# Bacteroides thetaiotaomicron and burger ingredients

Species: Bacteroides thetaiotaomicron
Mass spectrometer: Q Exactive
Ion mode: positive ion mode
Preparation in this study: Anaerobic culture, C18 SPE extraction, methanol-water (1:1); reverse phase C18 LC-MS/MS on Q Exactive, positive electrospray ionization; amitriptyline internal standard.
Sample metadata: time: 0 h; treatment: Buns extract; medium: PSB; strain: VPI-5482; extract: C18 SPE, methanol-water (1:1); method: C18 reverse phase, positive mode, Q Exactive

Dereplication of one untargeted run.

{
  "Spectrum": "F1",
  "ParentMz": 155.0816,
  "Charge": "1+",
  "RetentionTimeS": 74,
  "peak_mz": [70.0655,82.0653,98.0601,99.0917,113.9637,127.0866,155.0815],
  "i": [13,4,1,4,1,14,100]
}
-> The ion is C7H11N2O2+. Likely class: Carboxylic acids and derivatives. Confidence 1.00.
Assigned peaks: m/z 155.0815 C7H11N2O2+ (precursor); m/z 127.0866 C6H11N2O+ loss of CO; m/z 99.0917 C5H11N2+ loss of C2O2; m/z 98.0601 C5H8NO+ loss of C2H3NO; m/z 82.0653 C5H8N+ loss of C2H3NO2; m/z 70.0655 C4H8N+ loss of C3H3NO2

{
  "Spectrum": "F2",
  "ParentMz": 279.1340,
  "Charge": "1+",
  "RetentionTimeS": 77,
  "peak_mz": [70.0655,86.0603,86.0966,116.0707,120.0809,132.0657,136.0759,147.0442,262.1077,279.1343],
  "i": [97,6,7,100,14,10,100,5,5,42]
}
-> C14H19N2O4+; most likely C14H18N2O4 as [M+H]+. No structure assigned. Likely class: Carboxylic acids and derivatives. Confidence 0.99.
Assigned peaks: m/z 279.1343 C14H19N2O4+ (precursor); m/z 262.1077 C14H16NO4+ loss of NH3; m/z 147.0442 C9H7O2+; m/z 136.0759 C8H10NO+; m/z 132.0657 C5H10NO3+; m/z 120.0809 C8H10N+; m/z 116.0707 C5H10NO2+; m/z 86.0966 C5H12N+; m/z 86.0603 C4H8NO+; m/z 70.0655 C4H8N+
Ranked candidates for C14H18N2O4 [M+H]+: tyrosyl-proline, NC(Cc1ccc(O)cc1)C(=O)N1CCCC1C(=O)O 30%; prolyltyrosine, O=C(O)C(Cc1ccc(O)cc1)NC(=O)C1CCCN1 12%; not listed 58%

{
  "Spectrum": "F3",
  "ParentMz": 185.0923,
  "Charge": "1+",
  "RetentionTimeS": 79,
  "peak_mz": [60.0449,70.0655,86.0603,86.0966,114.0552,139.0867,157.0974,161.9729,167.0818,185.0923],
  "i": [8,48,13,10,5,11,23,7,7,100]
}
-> The ion is C8H13N2O3+. Likely class: Carboxylic acids and derivatives. Confidence 1.00.
Assigned peaks: m/z 185.0923 C8H13N2O3+ (precursor); m/z 167.0818 C8H11N2O2+ loss of H2O; m/z 157.0974 C7H13N2O2+ loss of CO; m/z 139.0867 C7H11N2O+ loss of CH2O2; m/z 114.0552 C5H8NO2+ loss of C3H5NO; m/z 86.0966 C5H12N+ loss of C3HNO3; m/z 86.0603 C4H8NO+ loss of C4H5NO2; m/z 70.0655 C4H8N+; m/z 60.0449 C2H6NO+
Ranked candidates for C8H12N2O3 [M+H]+: S,R,R-cyclo(Ala, OHPro), CC1N=C(O)C2CC(O)CN2C1=O 23%; O=C1NC(CO)C(=O)N2CCCC12 4%; not listed 73%

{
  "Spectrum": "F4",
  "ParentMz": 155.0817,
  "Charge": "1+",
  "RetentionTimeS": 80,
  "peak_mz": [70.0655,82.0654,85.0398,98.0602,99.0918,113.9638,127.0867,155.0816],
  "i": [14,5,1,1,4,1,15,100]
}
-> The ion is C7H11N2O2+. Likely class: Carboxylic acids and derivatives. May be an in-source fragment. Confidence 1.00.
Assigned peaks: m/z 155.0816 C7H11N2O2+ (precursor); m/z 127.0867 C6H11N2O+ loss of CO; m/z 99.0918 C5H11N2+ loss of C2O2; m/z 98.0602 C5H8NO+ loss of C2H3NO; m/z 82.0654 C5H8N+ loss of C2H3NO2; m/z 70.0655 C4H8N+ loss of C3H3NO2

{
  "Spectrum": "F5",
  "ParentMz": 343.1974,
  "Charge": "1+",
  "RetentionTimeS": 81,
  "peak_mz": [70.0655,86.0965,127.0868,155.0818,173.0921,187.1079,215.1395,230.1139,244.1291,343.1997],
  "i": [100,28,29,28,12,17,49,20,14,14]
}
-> C15H27N4O5+; most likely C15H26N4O5 as [M+H]+. No structure assigned. Likely class: Polypeptides. Confidence 0.83.
Assigned peaks: m/z 343.1997 C15H27N4O5+ (precursor); m/z 244.1291 C10H18N3O4+ loss of C5H9NO; m/z 230.1139 C9H16N3O4+; m/z 215.1395 C10H19N2O3+; m/z 187.1079 C8H15N2O3+; m/z 173.0921 C7H13N2O3+; m/z 155.0818 C7H11N2O2+; m/z 127.0868 C6H11N2O+; m/z 86.0965 C5H12N+; m/z 70.0655 C4H8N+

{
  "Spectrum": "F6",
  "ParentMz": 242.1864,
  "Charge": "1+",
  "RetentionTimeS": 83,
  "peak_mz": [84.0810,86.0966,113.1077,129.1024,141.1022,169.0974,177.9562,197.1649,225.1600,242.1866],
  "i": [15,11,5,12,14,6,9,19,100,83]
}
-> C12H24N3O2+; most likely C12H23N3O2 as [M+H]+. No structure assigned. Confidence 0.74.
Assigned peaks: m/z 242.1866 C12H24N3O2+ (precursor); m/z 225.1600 C12H21N2O2+ loss of NH3; m/z 197.1649 C11H21N2O+ loss of CH3NO; m/z 169.0974 C8H13N2O2+ loss of C4H11N; m/z 141.1022 C7H13N2O+; m/z 129.1024 C6H13N2O+; m/z 113.1077 C6H13N2+; m/z 86.0966 C5H12N+; m/z 84.0810 C5H10N+
Ranked candidates for C12H23N3O2 [M+H]+: 3-(4-aminobutyl)-6-(2-methylpropyl)piperazine-2,5-dione, CC(C)CC1NC(=O)C(CCCCN)NC1=O 40%; 3-(4-aminobutyl)-6-[(2S)-butan-2-yl]piperazine-2,5-dione, CCC(C)C1NC(=O)C(CCCCN)NC1=O (in silico) 10%; not listed 50%

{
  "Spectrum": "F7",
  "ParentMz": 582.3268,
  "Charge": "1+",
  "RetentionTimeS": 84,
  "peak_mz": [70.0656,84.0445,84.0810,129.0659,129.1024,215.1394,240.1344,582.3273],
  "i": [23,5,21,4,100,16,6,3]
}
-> The ion is C26H44N7O8+. Likely class: Polypeptides. Confidence 0.93.
Assigned peaks: m/z 582.3273 C26H44N7O8+ (precursor); m/z 240.1344 C11H18N3O3+; m/z 215.1394 C10H19N2O3+; m/z 129.1024 C6H13N2O+; m/z 84.0810 C5H10N+; m/z 84.0445 C4H6NO+; m/z 70.0656 C4H8N+

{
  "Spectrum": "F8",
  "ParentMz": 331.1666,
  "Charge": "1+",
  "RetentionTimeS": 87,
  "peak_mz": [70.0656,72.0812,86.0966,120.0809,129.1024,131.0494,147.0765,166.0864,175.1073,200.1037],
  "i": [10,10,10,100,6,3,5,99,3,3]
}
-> The ion is C18H23N2O4+. Likely class: Carboxylic acids and derivatives. Confidence 1.00.
Assigned peaks: m/z 166.0864 C9H12NO2+; m/z 147.0765 C5H11N2O3+; m/z 129.1024 C6H13N2O+; m/z 120.0809 C8H10N+; m/z 86.0966 C5H12N+; m/z 72.0812 C4H10N+; m/z 70.0656 C4H8N+
